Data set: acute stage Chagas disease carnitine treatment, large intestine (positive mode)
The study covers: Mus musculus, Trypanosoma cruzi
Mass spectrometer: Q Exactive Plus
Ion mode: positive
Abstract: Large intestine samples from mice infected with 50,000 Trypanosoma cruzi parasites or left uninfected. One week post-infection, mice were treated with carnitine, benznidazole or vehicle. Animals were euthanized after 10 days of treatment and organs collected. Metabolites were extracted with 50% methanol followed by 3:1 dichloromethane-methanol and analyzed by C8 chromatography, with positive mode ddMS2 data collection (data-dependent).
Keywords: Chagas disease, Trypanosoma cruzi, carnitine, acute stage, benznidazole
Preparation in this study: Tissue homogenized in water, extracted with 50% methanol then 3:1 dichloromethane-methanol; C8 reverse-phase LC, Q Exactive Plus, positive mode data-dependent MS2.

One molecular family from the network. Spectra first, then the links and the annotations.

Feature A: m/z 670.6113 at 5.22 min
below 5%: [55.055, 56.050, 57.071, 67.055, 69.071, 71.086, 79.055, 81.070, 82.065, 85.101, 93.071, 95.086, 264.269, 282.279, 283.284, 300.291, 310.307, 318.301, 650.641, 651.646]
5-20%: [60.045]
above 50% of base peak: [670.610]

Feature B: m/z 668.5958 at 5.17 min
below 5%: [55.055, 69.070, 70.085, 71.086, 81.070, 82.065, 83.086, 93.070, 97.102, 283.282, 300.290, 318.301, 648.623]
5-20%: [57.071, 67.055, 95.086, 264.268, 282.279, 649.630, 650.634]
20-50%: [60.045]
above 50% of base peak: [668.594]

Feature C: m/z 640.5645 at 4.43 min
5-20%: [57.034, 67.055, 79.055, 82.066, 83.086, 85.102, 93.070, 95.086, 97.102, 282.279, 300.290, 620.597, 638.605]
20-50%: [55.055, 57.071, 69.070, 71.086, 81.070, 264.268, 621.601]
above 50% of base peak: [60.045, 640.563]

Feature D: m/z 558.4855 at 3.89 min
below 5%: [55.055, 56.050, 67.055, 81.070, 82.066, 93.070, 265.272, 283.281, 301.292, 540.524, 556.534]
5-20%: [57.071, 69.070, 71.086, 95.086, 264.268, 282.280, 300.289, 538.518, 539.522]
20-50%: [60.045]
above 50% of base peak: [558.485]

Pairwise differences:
A = B +H2 (2.016)
A = D +C8H16 (112.126)
B = C +C2H4 (28.031)

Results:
A: [M+Na]+ of Cer 42:2;O2, C42H81NO3. This ion alone may not settle the call.
B: [M+Na]+ of Cer 42:3;O2, C42H79NO3. This ion alone may not settle the call. (p = 0.92)
D: [M+Na]+ of Cer 34:2;O2, C34H65NO3. This ion alone may not settle the call. (p = 0.93)
C: [M+Na]+ of Cer 40:3;O2, C40H75NO3. This ion alone may not settle the call.
